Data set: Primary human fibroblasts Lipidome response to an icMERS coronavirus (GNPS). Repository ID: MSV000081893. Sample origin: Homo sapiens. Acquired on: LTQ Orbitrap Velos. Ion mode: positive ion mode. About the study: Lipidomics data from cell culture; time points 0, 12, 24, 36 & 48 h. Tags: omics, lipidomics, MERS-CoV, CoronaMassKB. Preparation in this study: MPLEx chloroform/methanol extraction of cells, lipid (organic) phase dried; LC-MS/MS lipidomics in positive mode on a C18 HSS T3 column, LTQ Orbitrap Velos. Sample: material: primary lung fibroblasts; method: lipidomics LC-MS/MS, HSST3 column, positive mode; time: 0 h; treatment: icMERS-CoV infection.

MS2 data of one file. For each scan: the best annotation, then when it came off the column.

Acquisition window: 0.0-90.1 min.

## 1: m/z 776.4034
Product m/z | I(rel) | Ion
101.0595 | 4 | 
111.0438 | 17 | C6H7O2+
129.0542 | 9 | C6H9O3+
147.0648 | 1 | 
169.0854 | 17 | C9H13O3+
183.1010 | 7 | C10H15O3+
187.0958 | 100 | C9H15O4+
201.1115 | 17 | C10H17O4+
227.1271 | 15 | C12H19O4+
241.1427 | 37 | C13H21O4+
245.1374 | 5 | C12H21O5+
259.1534 | 1 | 
355.1738 | 2 | 
369.1901 | 2 | 
373.1844 | 54 | C18H29O8+
387.2002 | 15 | C19H31O8+
413.2153 | 3 | 
427.2312 | 13 | C22H35O8+
501.2314 | 5 | C24H37O11+
555.2791 | 1 | 
559.2736 | 10 | C27H43O12+
573.2891 | 7 | C28H45O12+
613.3195 | 3 | 
687.3199 | 1 | 
701.3378 | 1 | 
759.3781 | 11 | C37H59O16+ (loss of NH3)
## 2: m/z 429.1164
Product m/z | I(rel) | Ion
98.9840 | 1 | 
149.0229 | 5 | C8H5O3+
175.0385 | 2 | C10H7O3+
193.0491 | 12 | C10H9O4+
219.0643 | 1 | 
237.0753 | 1 | 
341.0181 | 1 | 
341.0646 | 8 | C18H13O7+ (loss of C4H8O2)
359.0276 | 1 | 
359.0752 | 7 | C18H15O8+ (loss of C4H6O)
385.0908 | 53 | C20H17O8+ (loss of C2H4O)
403.1017 | 2 | 
429.1167 | 100 | C22H21O9+ precursor
## 3: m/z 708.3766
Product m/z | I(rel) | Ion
101.0595 | 97 | C5H9O2+
111.0438 | 24 | C6H7O2+
115.0751 | 25 | C6H11O2+
129.0542 | 15 | C6H9O3+
147.0647 | 2 | 
169.0854 | 18 | C9H13O3+
183.1010 | 22 | C10H15O3+
187.0958 | 100 | C9H15O4+
201.1116 | 11 | C10H17O4+
227.1273 | 11 | C12H19O4+
241.1427 | 48 | C13H21O4+
245.1375 | 62 | C12H21O5+
259.1532 | 30 | C13H23O5+
287.1482 | 53 | C14H23O6+
301.1637 | 58 | C15H25O6+
373.1845 | 32 | C18H29O8+
387.2001 | 16 | C19H31O8+
427.2309 | 6 | C22H35O8+
431.2264 | 5 | C21H35O9+
445.2422 | 12 | C22H37O9+
473.2392 | 2 | 
487.2521 | 18 | C24H39O10+
559.2744 | 2 | 
573.2892 | 4 | C28H45O12+ (loss of C5H13NO3)
631.3284 | 2 | 
673.3420 | 3 | 
## 4: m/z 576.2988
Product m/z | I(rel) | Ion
101.0596 | 2 | 
111.0439 | 11 | C6H7O2+
129.0543 | 3 | 
169.0856 | 18 | C9H13O3+
187.0959 | 100 | C9H15O4+
227.1273 | 28 | C12H19O4+
245.1375 | 3 | 
355.1744 | 2 | 
373.1847 | 57 | C18H29O8+
413.2159 | 7 | C21H33O8+ (loss of C6H13NO4)
431.2266 | 2 | 
501.2315 | 6 | C24H37O11+ (loss of C3H9NO)
559.2740 | 76 | C27H43O12+ (loss of NH3)
## 5: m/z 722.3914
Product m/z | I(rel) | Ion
101.0595 | 80 | C5H9O2+
111.0439 | 41 | C6H7O2+
115.0751 | 82 | C6H11O2+
129.0542 | 35 | C6H9O3+
147.0648 | 5 | C6H11O4+
169.0855 | 16 | C9H13O3+
183.1011 | 54 | C10H15O3+
187.0959 | 100 | C9H15O4+
201.1116 | 42 | C10H17O4+
205.1066 | 1 | 
227.1270 | 4 | C12H19O4+
241.1429 | 57 | C13H21O4+
245.1376 | 20 | C12H21O5+
255.1584 | 21 | C14H23O4+
259.1533 | 51 | C13H23O5+
273.1688 | 7 | C14H25O5+
287.1483 | 17 | C14H23O6+
301.1638 | 62 | C15H25O6+
315.1793 | 10 | C16H27O6+
369.1902 | 2 | 
373.1847 | 10 | C18H29O8+
387.2002 | 21 | C19H31O8+
401.2125 | 1 | 
427.2321 | 3 | 
441.2464 | 2 | 
445.2425 | 7 | C22H37O9+
459.2585 | 3 | 
487.2511 | 5 | C24H39O10+
501.2695 | 3 | 
573.2894 | 1 | 
## 6: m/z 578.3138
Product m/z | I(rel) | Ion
101.0596 | 37 | C5H9O2+
111.0439 | 3 | 
115.0751 | 100 | C6H11O2+
129.0543 | 4 | 
143.1175 | 7 | 
149.0229 | 1 | 
169.0855 | 2 | 
183.1011 | 10 | C10H15O3+
187.0960 | 10 | C9H15O4+
188.0994 | 3 | 
189.1005 | 1 | 
193.0491 | 6 | C10H9O4+
194.0524 | 1 | 
201.1117 | 6 | C10H17O4+
203.1743 | 2 | 
241.1428 | 6 | C13H21O4+
255.1584 | 6 | C14H23O4+
301.1639 | 84 | C15H25O6+
315.1795 | 32 | C16H27O6+
373.1846 | 1 | 
374.1876 | 2 | 
375.1905 | 3 | 
387.2005 | 2 | 
429.2112 | 1 | 
501.2682 | 6 | C25H41O10+ (loss of C2H7NO2)
561.2800 | 16 | 
## 7: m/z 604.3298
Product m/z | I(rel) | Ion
101.0595 | 4 | C5H9O2+
107.0489 | 1 | 
111.0438 | 18 | C6H7O2+
129.0542 | 20 | C6H9O3+
135.0800 | 29 | C9H11O+
147.0647 | 4 | C6H11O4+
169.0855 | 5 | C9H13O3+
183.1010 | 31 | C10H15O3+
187.0959 | 83 | C9H15O4+
201.1116 | 100 | C10H17O4+
209.1165 | 11 | C12H17O3+
241.1428 | 48 | C13H21O4+
255.1583 | 27 | C14H23O4+
259.1531 | 6 | C13H23O5+
325.1799 | 1 | 
369.1909 | 1 | 
387.2004 | 52 | C19H31O8+
401.2159 | 6 | C20H33O8+
419.2200 | 5 | 
441.2469 | 12 | C23H37O8+ (loss of C6H13NO4)
493.2570 | 5 | 
515.2480 | 4 | 
587.3048 | 22 | C29H47O12+ (loss of NH3)
## 8: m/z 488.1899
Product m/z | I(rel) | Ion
90.9972 | 5 | 
97.0643 | 10 | C6H9O+
101.0591 | 7 | C5H9O2+
105.0700 | 9 | C8H9+
106.8780 | 6 | 
109.0642 | 5 | C7H9O+
109.1008 | 6 | C8H13+
111.0436 | 6 | C6H7O2+
112.0433 | 4 | 
117.9529 | 5 | 
119.0852 | 74 | C9H11+
123.1161 | 7 | C9H15+
135.0802 | 25 | C9H11O+
140.1427 | 29 | 
144.1164 | 4 | 
149.0228 | 58 | C8H5O3+
150.0954 | 5 | 
155.1087 | 6 | 
169.0861 | 6 | C9H13O3+
193.0485 | 58 | C10H9O4+
199.0752 | 8 | C13H11O2+
216.8805 | 5 | 
217.0847 | 18 | C13H13O3+
236.9619 | 5 | 
261.1054 | 12 | 
322.0930 | 5 | 
327.2563 | 6 | 
356.8860 | 5 | 
375.2971 | 8 | 
385.0888 | 17 | 
403.1015 | 55 | C20H19O9+ (loss of C5H11N)
469.3225 | 5 | 
470.3904 | 7 | 
471.1631 | 100 | C25H27O9+ (loss of NH3)
## 9: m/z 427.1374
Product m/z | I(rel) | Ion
149.0228 | 14 | C8H5O3+
177.0537 | 1 | 
193.0489 | 100 | C10H9O4+
199.0745 | 4 | C13H11O2+
217.0851 | 9 | C13H13O3+
261.1114 | 3 | 
297.0383 | 1 | 
313.0697 | 2 | 
341.0643 | 53 | C18H13O7+ (loss of C5H10O)
343.0801 | 2 | 
359.0748 | 74 | C18H15O8+ (loss of C5H8)
401.1215 | 2 | 
427.1372 | 66 | C23H23O8+ precursor
## 10: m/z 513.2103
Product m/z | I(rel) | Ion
102.1275 | 6 | 
149.0228 | 24 | C8H5O3+
177.0541 | 1 | 
193.0490 | 54 | C10H9O4+
199.0747 | 9 | C13H11O2+
217.0852 | 26 | C13H13O3+
235.0957 | 10 | C13H15O4+
253.1059 | 3 | 
261.1111 | 7 | C15H17O4+
279.1219 | 7 | C15H19O5+
297.0387 | 1 | 
303.1581 | 2 | 
341.0643 | 27 | C18H13O7+ (loss of C10H20O2)
359.0749 | 23 | C18H15O8+ (loss of C10H18O)
383.1113 | 7 | C21H19O7+ (loss of C7H14O2)
401.1216 | 11 | C21H21O8+ (loss of C7H12O)
427.1372 | 74 | C23H23O8+ (loss of C5H10O)
445.1483 | 1 | 
513.2102 | 100 | C28H33O9+ precursor
## 11: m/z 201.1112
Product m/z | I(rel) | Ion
101.0595 | 42 | C5H9O2+ (loss of C5H8O2)
111.0439 | 100 | C6H7O2+ (loss of C4H10O2)
129.0542 | 77 | C6H9O3+ (loss of C4H8O)
141.1019 | 1 | 
147.0648 | 8 | C6H11O4+ (loss of C4H6)
153.0905 | 1 | 
155.1062 | 2 | 
183.1010 | 27 | C10H15O3+ (loss of H2O)
201.1116 | 69 | C10H17O4+ precursor
## 12: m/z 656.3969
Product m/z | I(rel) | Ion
91.0540 | 2 | 
93.0697 | 1 | 
103.0539 | 2 | 
105.0696 | 100 | C8H9+
117.0907 | 2 | 
119.0487 | 5 | C8H7O+
119.0851 | 1 | 
121.0644 | 96 | C8H9O+
129.0695 | 2 | 
131.0699 | 6 | C6H11O3+
131.0850 | 16 | C10H11+
133.0854 | 95 | C6H13O3+
135.0800 | 1 | 
145.0642 | 2 | 
147.0799 | 21 | C10H11O+
149.0956 | 12 | C10H13O+
163.0750 | 2 | 
163.1114 | 2 | 
165.0905 | 22 | C10H13O2+
173.0955 | 1 | 
175.0963 | 3 | 
175.1108 | 2 | 
177.1115 | 19 | C8H17O4+
191.1059 | 4 | 
193.1217 | 4 | 
209.1166 | 7 | C12H17O3+
221.1377 | 3 | 
223.1110 | 10 | C16H15O+
225.1265 | 22 | C16H17O+
235.1323 | 1 | 
251.1425 | 8 | C18H19O+
269.1526 | 44 | C18H21O2+
295.1685 | 2 | 
313.1791 | 2 | 
656.3942 | 2 | C34H58NO11+ precursor
## 13: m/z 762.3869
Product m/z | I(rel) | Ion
101.0595 | 2 | 
111.0438 | 14 | C6H7O2+
115.0750 | 1 | 
129.0542 | 4 | 
144.1377 | 2 | 
169.0855 | 24 | C9H13O3+
187.0958 | 100 | C9H15O4+
227.1271 | 32 | C12H19O4+
245.1374 | 4 | C12H21O5+
297.1320 | 1 | 
355.1740 | 6 | C18H27O7+
373.1844 | 64 | C18H29O8+
413.2154 | 13 | C21H33O8+
431.2267 | 1 | 
483.2210 | 2 | 
501.2314 | 5 | C24H37O11+
541.2622 | 3 | 
559.2737 | 26 | C27H43O12+
577.5170 | 2 | 
599.3044 | 2 | 
687.3205 | 5 | C33H51O15+ (loss of C3H9NO)
745.3615 | 24 | C36H57O16+ (loss of NH3)
## 14: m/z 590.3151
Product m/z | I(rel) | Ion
101.0596 | 3 | 
111.0440 | 13 | C6H7O2+
129.0544 | 9 | C6H9O3+
147.0650 | 1 | 
169.0857 | 9 | C9H13O3+
183.1013 | 9 | C10H15O3+
187.0961 | 100 | C9H15O4+
201.1118 | 22 | C10H17O4+
227.1275 | 7 | C12H19O4+
241.1431 | 39 | C13H21O4+
245.1378 | 4 | C12H21O5+
259.1534 | 1 | 
373.1851 | 35 | C18H29O8+
387.2007 | 18 | C19H31O8+
427.2318 | 10 | C22H35O8+ (loss of C6H13NO4)
501.2318 | 3 | 
515.2480 | 2 | 
573.2899 | 37 | C28H45O12+ (loss of NH3)
## 15: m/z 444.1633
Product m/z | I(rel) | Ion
149.0229 | 14 | C8H5O3+
193.0490 | 60 | C10H9O4+
199.0747 | 3 | 
217.0853 | 24 | C13H13O3+
261.1113 | 8 | C15H17O4+ (loss of C8H9NO4)
341.0645 | 20 | C18H13O7+ (loss of C5H13NO)
359.0751 | 31 | C18H15O8+ (loss of C5H11N)
427.1374 | 100 | C23H23O8+ (loss of NH3)

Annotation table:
1 (776.4034): Likely formula C37H58O16 ([M+NH4]+, ion C37H62NO16+). Eluted at 609 s.
2 (429.1164): Composition C22H21O9+; not identified further. Class: Carboxylic acids and derivatives. Confidence 0.99. Eluted at 414 s.
3 (708.3766): Likely formula C33H54O15 ([M+NH4]+, ion C33H58NO15+). Confidence 0.96. Eluted at 483 s.
4 (576.2988): Likely formula C27H42O12 ([M+NH4]+, ion C27H46NO12+). Confidence 0.91. Eluted at 471 s.
5 (722.3914): Likely formula C34H56O15 ([M+NH4]+, ion C34H60NO15+). Confidence 0.96. Eluted at 466 s.
6 (578.3138): Likely formula C27H44O12 ([M+NH4]+, ion C27H48NO12+). Class: Carboxylic acids and derivatives. Confidence 0.94. Eluted at 490 s.
7 (604.3298): Tentative composition C29H50NO12+. Confidence 0.60. Eluted at 597 s.
8 (488.1899): Composition C25H30NO9+; not identified further. Confidence 0.96. Eluted at 513 s.
9 (427.1374): Tentative composition C23H23O8+. Eluted at 598 s.
10 (513.2103): Tentative composition C28H33O9+. Eluted at 514 s.
11 (201.1112): Composition C10H17O4+; not identified further. Confidence 1.00. Eluted at 428 s.
12 (656.3969): Likely formula C34H54O11 ([M+NH4]+, ion C34H58NO11+). Confidence 0.94. Eluted at 497 s.
Chance of each structure for C34H54O11 [M+NH4]+: CC(c1ccccc1)c1ccc(OCCOCCOCCOCCOCCOCCOCCOCCOCCOCCO)cc1 (in silico): 0.08; CC(c1ccccc1)c1ccccc1OCCOCCOCCOCCOCCOCCOCCOCCOCCOCCO (in silico): 0.03; not listed: 0.89
13 (762.3869): Composition C36H60NO16+; not identified further. Eluted at 564 s.
14 (590.3151): Likely formula C28H44O12 ([M+NH4]+, ion C28H48NO12+). Eluted at 511 s.
15 (444.1633): Likely formula C23H22O8 ([M+NH4]+, ion C23H26NO8+). Eluted at 554 s.
Chance of each structure for C23H22O8 [M+NH4]+: O=C1OCCCCCOC(=O)c2ccc(cc2)C(=O)OCCOC(=O)c2ccc1cc2 (in silico): 0.10; CC1(C)COC(=O)c2ccc(cc2)C(=O)OCCOC(=O)c2ccc(cc2)C(=O)OC1 (in silico): 0.07; not listed: 0.83
